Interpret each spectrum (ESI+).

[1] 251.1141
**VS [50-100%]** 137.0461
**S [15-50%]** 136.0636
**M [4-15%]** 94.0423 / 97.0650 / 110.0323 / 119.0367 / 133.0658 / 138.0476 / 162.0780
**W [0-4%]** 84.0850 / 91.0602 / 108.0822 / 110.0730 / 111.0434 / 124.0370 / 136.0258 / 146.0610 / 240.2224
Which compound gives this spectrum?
Tentative composition C11H15N4O3+. RT = 2.3 min.
Peak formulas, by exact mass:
- m/z 97.0650 C6H9O+ (C5H6N4O2 lost)
- m/z 133.0658 C9H9O+ (C2H6N4O2 lost)
- m/z 137.0461 C5H5N4O+ (C6H10O2 lost)

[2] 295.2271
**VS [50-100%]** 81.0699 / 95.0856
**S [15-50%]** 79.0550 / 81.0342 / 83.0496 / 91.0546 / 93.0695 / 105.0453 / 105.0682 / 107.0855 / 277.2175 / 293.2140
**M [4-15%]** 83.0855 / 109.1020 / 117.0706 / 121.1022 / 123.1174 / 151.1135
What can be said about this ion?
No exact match. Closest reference: Avocadene 1-acetate, C=CCCCCCCCCCCCC(O)CC(O)COC(C)=O ([M+H-H2O]+ 311.2581), shifted by -16.0313 (-CH4). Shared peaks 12, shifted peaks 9. Ion formula C18H31O3+. The link is tentative. RT = 3.9 min.
Peak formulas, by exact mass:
- m/z 79.0550 C6H7+
- m/z 81.0342 C5H5O+
- m/z 81.0699 C6H9+
- m/z 83.0496 C5H7O+
- m/z 83.0855 C6H11+
- m/z 91.0546 C7H7+
- m/z 93.0695 C7H9+
- m/z 95.0856 C7H11+
- m/z 107.0855 C8H11+ (C10H20O3 lost)
- m/z 109.1020 C8H13+ (C10H18O3 lost)
- m/z 121.1022 C9H13+ (C9H18O3 lost)
- m/z 123.1174 C9H15+ (C9H16O3 lost)

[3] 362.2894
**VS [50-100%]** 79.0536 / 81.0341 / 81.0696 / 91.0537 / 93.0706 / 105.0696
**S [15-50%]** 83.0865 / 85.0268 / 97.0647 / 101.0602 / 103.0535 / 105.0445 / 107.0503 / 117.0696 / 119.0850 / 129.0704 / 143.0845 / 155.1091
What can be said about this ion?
Ion formula C19H40NO5+; adduct and structure open. RT = 3.0 min.
Peak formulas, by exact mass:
- m/z 79.0536 C6H7+
- m/z 81.0341 C5H5O+
- m/z 81.0696 C6H9+
- m/z 83.0865 C6H11+
- m/z 91.0537 C7H7+
- m/z 93.0706 C7H9+
- m/z 97.0647 C6H9O+
- m/z 101.0602 C5H9O2+
- m/z 103.0535 C8H7+
- m/z 105.0696 C8H9+
- m/z 107.0503 C7H7O+
- m/z 117.0696 C9H9+
- m/z 119.0850 C9H11+
- m/z 129.0704 C10H9+
- m/z 143.0845 C11H11+

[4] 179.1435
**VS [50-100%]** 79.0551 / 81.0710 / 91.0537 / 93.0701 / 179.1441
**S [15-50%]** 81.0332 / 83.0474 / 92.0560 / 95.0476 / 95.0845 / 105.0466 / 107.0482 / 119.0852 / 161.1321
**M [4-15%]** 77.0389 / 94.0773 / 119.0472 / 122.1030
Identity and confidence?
Ion formula C12H19O+; adduct and structure open. RT = 3.6 min.
Peak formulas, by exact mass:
- m/z 77.0389 C6H5+ (C6H14O lost)
- m/z 79.0551 C6H7+ (C6H12O lost)
- m/z 81.0332 C5H5O+ (C7H14 lost)
- m/z 81.0710 C6H9+ (C6H10O lost)
- m/z 91.0537 C7H7+ (C5H12O lost)
- m/z 93.0701 C7H9+ (C5H10O lost)
- m/z 95.0845 C7H11+ (C5H8O lost)
- m/z 107.0482 C7H7O+ (C5H12 lost)
- m/z 119.0852 C9H11+ (C3H8O lost)
- m/z 161.1321 C12H17+ (H2O lost)
- m/z 179.1441 precursor

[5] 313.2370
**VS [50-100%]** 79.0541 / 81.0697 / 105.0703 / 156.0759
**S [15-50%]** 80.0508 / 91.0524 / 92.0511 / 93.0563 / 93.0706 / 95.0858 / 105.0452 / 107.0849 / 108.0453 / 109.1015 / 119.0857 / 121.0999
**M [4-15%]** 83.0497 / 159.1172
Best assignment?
Ion formula C18H33O4+; adduct and structure open. RT = 3.2 min.
Peak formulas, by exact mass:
- m/z 79.0541 C6H7+
- m/z 81.0697 C6H9+
- m/z 83.0497 C5H7O+
- m/z 93.0706 C7H9+
- m/z 95.0858 C7H11+
- m/z 105.0703 C8H9+
- m/z 107.0849 C8H11+
- m/z 109.1015 C8H13+
- m/z 119.0857 C9H11+ (C9H22O4 lost)
- m/z 121.0999 C9H13+ (C9H20O4 lost)
- m/z 159.1172 C12H15+ (C6H18O4 lost)

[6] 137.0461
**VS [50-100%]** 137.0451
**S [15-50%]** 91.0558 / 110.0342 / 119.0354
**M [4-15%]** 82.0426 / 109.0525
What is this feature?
Likely formula C5H4N4O ([M+H]+, ion C5H5N4O+). RT = 5.2 min.
Ranked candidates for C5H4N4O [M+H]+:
- Allopurinol, Oc1ncnc2n[nH]cc12: 0.36
- none of these: 0.64
Peak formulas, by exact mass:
- m/z 109.0525 C4H5N4+ (CO lost)
- m/z 110.0342 C4H4N3O+ (HCN lost)
- m/z 119.0354 C5H3N4+ (H2O lost)
- m/z 137.0451 precursor

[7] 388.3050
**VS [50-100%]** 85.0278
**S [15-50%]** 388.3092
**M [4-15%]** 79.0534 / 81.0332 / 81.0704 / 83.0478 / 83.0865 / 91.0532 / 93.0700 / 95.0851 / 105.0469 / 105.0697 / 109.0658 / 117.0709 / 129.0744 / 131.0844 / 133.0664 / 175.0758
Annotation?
Ion formula C21H42NO5+; adduct and structure open. RT = 3.0 min.
Peak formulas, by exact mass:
- m/z 79.0534 C6H7+
- m/z 81.0332 C5H5O+
- m/z 81.0704 C6H9+
- m/z 83.0478 C5H7O+
- m/z 83.0865 C6H11+
- m/z 85.0278 C4H5O2+
- m/z 91.0532 C7H7+
- m/z 93.0700 C7H9+
- m/z 95.0851 C7H11+
- m/z 105.0697 C8H9+
- m/z 109.0658 C7H9O+
- m/z 117.0709 C9H9+
- m/z 131.0844 C10H11+
- m/z 133.0664 C9H9O+
- m/z 175.0758 C11H11O2+
- m/z 388.3092 precursor

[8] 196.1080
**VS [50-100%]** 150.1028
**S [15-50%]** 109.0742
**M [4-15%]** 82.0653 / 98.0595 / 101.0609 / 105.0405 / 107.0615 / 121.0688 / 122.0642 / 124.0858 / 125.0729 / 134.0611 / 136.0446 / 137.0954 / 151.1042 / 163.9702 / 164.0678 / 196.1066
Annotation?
Likely formula C9H13N3O2 ([M+H]+, ion C9H14N3O2+). Class: Carboxylic acids and derivatives. RT = 2.3 min.
Peak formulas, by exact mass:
- m/z 82.0653 C5H8N+ (C4H6N2O2 lost)
- m/z 98.0595 C5H8NO+ (C4H6N2O lost)
- m/z 101.0609 C5H9O2+ (C4H5N3 lost)
- m/z 107.0615 C6H7N2+ (C3H7NO2 lost)
- m/z 124.0858 C6H10N3+ (C3H4O2 lost)
- m/z 134.0611 C8H8NO+ (CH6N2O lost)
- m/z 150.1028 C8H12N3+ (CH2O2 lost)
- m/z 196.1066 precursor

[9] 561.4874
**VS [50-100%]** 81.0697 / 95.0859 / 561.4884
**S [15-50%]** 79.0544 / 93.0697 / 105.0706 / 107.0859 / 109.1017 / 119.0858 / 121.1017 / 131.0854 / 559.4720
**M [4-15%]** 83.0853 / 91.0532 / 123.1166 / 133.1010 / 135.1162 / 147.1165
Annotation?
Ion formula C36H65O4+; adduct and structure open. RT = 3.6 min.
Peak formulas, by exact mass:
- m/z 79.0544 C6H7+
- m/z 81.0697 C6H9+
- m/z 83.0853 C6H11+
- m/z 91.0532 C7H7+
- m/z 93.0697 C7H9+
- m/z 95.0859 C7H11+
- m/z 105.0706 C8H9+
- m/z 107.0859 C8H11+
- m/z 109.1017 C8H13+
- m/z 119.0858 C9H11+
- m/z 121.1017 C9H13+
- m/z 123.1166 C9H15+
- m/z 131.0854 C10H11+
- m/z 133.1010 C10H13+
- m/z 135.1162 C10H15+
- m/z 147.1165 C11H15+
- m/z 561.4884 precursor

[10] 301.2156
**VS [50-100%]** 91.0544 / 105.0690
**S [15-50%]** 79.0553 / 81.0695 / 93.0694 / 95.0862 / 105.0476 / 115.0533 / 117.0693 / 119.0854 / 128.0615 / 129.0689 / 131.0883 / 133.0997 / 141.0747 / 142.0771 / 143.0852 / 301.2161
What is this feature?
Ion formula C20H29O2+; adduct and structure open. RT = 3.4 min.
Peak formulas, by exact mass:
- m/z 79.0553 C6H7+
- m/z 81.0695 C6H9+
- m/z 91.0544 C7H7+
- m/z 93.0694 C7H9+
- m/z 95.0862 C7H11+
- m/z 105.0690 C8H9+ (C12H20O2 lost)
- m/z 115.0533 C9H7+ (C11H22O2 lost)
- m/z 117.0693 C9H9+ (C11H20O2 lost)
- m/z 119.0854 C9H11+ (C11H18O2 lost)
- m/z 129.0689 C10H9+ (C10H20O2 lost)
- m/z 133.0997 C10H13+ (C10H16O2 lost)
- m/z 143.0852 C11H11+ (C9H18O2 lost)
- m/z 301.2161 precursor

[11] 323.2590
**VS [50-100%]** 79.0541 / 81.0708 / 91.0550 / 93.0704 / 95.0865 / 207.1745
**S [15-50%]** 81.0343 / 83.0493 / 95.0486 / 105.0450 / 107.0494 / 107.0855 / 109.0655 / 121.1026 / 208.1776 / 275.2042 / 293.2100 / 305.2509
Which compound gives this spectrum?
Ion formula C20H35O3+; adduct and structure open. RT = 3.8 min.
Peak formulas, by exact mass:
- m/z 79.0541 C6H7+
- m/z 81.0343 C5H5O+
- m/z 81.0708 C6H9+
- m/z 83.0493 C5H7O+
- m/z 91.0550 C7H7+
- m/z 93.0704 C7H9+
- m/z 95.0486 C6H7O+
- m/z 95.0865 C7H11+
- m/z 107.0494 C7H7O+
- m/z 107.0855 C8H11+
- m/z 109.0655 C7H9O+
- m/z 121.1026 C9H13+
- m/z 207.1745 C14H23O+ (C6H12O2 lost)
- m/z 293.2100 C18H29O3+ (C2H6 lost)
- m/z 305.2509 C20H33O2+ (H2O lost)

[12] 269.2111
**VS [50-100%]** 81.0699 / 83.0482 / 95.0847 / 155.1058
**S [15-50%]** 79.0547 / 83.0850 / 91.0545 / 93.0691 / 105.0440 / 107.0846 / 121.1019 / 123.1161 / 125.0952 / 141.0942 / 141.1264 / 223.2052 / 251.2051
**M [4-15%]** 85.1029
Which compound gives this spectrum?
Ion formula C16H29O3+; adduct and structure open. RT = 3.4 min.
Peak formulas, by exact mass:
- m/z 79.0547 C6H7+ (C10H22O3 lost)
- m/z 81.0699 C6H9+ (C10H20O3 lost)
- m/z 83.0482 C5H7O+ (C11H22O2 lost)
- m/z 83.0850 C6H11+ (C10H18O3 lost)
- m/z 85.1029 C6H13+ (C10H16O3 lost)
- m/z 91.0545 C7H7+ (C9H22O3 lost)
- m/z 93.0691 C7H9+ (C9H20O3 lost)
- m/z 95.0847 C7H11+ (C9H18O3 lost)
- m/z 107.0846 C8H11+ (C8H18O3 lost)
- m/z 121.1019 C9H13+ (C7H16O3 lost)
- m/z 123.1161 C9H15+ (C7H14O3 lost)
- m/z 125.0952 C8H13O+ (C8H16O2 lost)
- m/z 141.1264 C9H17O+ (C7H12O2 lost)
- m/z 155.1058 C9H15O2+ (C7H14O lost)
- m/z 223.2052 C15H27O+ (CH2O2 lost)

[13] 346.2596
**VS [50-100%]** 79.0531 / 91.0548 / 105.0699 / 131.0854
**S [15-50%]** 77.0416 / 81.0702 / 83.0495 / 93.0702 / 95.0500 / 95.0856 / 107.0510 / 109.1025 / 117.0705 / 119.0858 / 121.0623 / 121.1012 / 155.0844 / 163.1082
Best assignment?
Ion formula C18H36NO5+; adduct and structure open. Another ion of the same compound would help confirm this. RT = 3.1 min.
Peak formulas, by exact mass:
- m/z 79.0531 C6H7+
- m/z 81.0702 C6H9+
- m/z 83.0495 C5H7O+
- m/z 91.0548 C7H7+
- m/z 93.0702 C7H9+
- m/z 95.0500 C6H7O+
- m/z 95.0856 C7H11+
- m/z 105.0699 C8H9+
- m/z 109.1025 C8H13+
- m/z 117.0705 C9H9+
- m/z 119.0858 C9H11+
- m/z 121.1012 C9H13+
- m/z 131.0854 C10H11+
- m/z 155.0844 C12H11+ (C6H25NO5 lost)

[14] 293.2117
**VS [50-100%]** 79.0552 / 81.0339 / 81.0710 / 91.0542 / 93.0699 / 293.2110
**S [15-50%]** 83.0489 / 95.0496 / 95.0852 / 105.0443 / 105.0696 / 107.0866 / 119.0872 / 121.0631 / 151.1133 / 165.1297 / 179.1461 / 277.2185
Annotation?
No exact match. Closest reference: FA 18:3;O ([M+H]+ 295.2268), shifted by -2.0157 (-H2). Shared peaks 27, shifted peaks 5. That gives C18H28O3 ([M+H]+). The formula is firmer than the structure. RT = 3.7 min.
Peak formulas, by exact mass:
- m/z 79.0552 C6H7+
- m/z 81.0339 C5H5O+
- m/z 81.0710 C6H9+
- m/z 83.0489 C5H7O+
- m/z 91.0542 C7H7+
- m/z 93.0699 C7H9+
- m/z 95.0496 C6H7O+ (C12H22O2 lost)
- m/z 95.0852 C7H11+ (C11H18O3 lost)
- m/z 105.0696 C8H9+ (C10H20O3 lost)
- m/z 107.0866 C8H11+ (C10H18O3 lost)
- m/z 119.0872 C9H11+ (C9H18O3 lost)
- m/z 151.1133 C10H15O+ (C8H14O2 lost)
- m/z 293.2110 precursor

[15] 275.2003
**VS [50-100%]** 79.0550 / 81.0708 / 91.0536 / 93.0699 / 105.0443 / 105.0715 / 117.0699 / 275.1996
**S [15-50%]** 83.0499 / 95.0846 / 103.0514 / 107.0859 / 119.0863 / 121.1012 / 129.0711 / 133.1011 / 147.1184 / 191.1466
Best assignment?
Ion formula C18H27O2+; adduct and structure open. RT = 3.5 min.
Ranked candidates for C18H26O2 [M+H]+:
- Nandrolone, CC12CCC3C4CCC(=O)C=C4CCC3C1CCC2O: 0.14
- none of these: 0.86
Peak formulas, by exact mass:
- m/z 79.0550 C6H7+ (C12H20O2 lost)
- m/z 81.0708 C6H9+ (C12H18O2 lost)
- m/z 83.0499 C5H7O+ (C13H20O lost)
- m/z 91.0536 C7H7+ (C11H20O2 lost)
- m/z 93.0699 C7H9+ (C11H18O2 lost)
- m/z 95.0846 C7H11+ (C11H16O2 lost)
- m/z 105.0715 C8H9+ (C10H18O2 lost)
- m/z 107.0859 C8H11+ (C10H16O2 lost)
- m/z 117.0699 C9H9+ (C9H18O2 lost)
- m/z 119.0863 C9H11+ (C9H16O2 lost)
- m/z 121.1012 C9H13+ (C9H14O2 lost)
- m/z 129.0711 C10H9+ (C8H18O2 lost)
- m/z 133.1011 C10H13+ (C8H14O2 lost)
- m/z 147.1184 C11H15+ (C7H12O2 lost)
- m/z 275.1996 precursor

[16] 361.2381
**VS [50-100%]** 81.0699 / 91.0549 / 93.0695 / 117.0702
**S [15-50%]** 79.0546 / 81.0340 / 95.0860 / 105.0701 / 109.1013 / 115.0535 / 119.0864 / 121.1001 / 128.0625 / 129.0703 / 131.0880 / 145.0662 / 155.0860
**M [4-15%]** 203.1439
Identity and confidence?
Ion formula C22H33O4+; adduct and structure open. RT = 3.2 min.
Peak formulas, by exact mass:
- m/z 79.0546 C6H7+
- m/z 81.0340 C5H5O+
- m/z 81.0699 C6H9+
- m/z 91.0549 C7H7+
- m/z 93.0695 C7H9+
- m/z 95.0860 C7H11+
- m/z 105.0701 C8H9+
- m/z 109.1013 C8H13+
- m/z 115.0535 C9H7+
- m/z 117.0702 C9H9+
- m/z 119.0864 C9H11+
- m/z 121.1001 C9H13+
- m/z 129.0703 C10H9+
- m/z 145.0662 C10H9O+
- m/z 155.0860 C12H11+
- m/z 203.1439 C14H19O+ (C8H14O3 lost)

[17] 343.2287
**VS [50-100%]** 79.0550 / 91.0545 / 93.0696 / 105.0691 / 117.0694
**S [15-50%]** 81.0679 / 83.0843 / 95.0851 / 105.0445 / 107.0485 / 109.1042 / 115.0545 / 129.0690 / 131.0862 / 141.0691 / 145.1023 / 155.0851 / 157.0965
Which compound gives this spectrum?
Ion formula C22H31O3+; adduct and structure open. RT = 3.4 min.
Peak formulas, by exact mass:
- m/z 79.0550 C6H7+
- m/z 83.0843 C6H11+
- m/z 91.0545 C7H7+
- m/z 93.0696 C7H9+
- m/z 95.0851 C7H11+
- m/z 105.0691 C8H9+
- m/z 107.0485 C7H7O+
- m/z 115.0545 C9H7+
- m/z 117.0694 C9H9+
- m/z 129.0690 C10H9+
- m/z 131.0862 C10H11+
- m/z 141.0691 C11H9+
- m/z 145.1023 C11H13+ (C11H18O3 lost)
- m/z 155.0851 C12H11+ (C10H20O3 lost)

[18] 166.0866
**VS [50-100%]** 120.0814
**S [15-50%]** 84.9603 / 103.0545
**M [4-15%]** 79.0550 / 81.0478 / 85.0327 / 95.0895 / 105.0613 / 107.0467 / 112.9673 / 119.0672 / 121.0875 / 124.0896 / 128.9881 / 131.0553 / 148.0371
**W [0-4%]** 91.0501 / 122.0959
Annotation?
Likely formula C9H11NO2 ([M+H]+, ion C9H12NO2+). RT = 1.3 min.
Ranked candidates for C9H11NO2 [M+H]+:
- Phenylalanine, NC(Cc1ccccc1)C(=O)O: 0.12
- none of these: 0.88
Peak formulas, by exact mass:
- m/z 79.0550 C6H7+ (C3H5NO2 lost)
- m/z 103.0545 C8H7+ (CH5NO2 lost)
- m/z 120.0814 C8H10N+ (CH2O2 lost)

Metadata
Organism or sample type: Mus musculus
Acquired on: maXis
Study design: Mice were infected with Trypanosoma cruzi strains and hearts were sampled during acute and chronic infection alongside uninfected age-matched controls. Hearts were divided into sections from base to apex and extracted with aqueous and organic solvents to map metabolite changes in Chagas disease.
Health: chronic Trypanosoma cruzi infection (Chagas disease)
Material: heart tissue
Project: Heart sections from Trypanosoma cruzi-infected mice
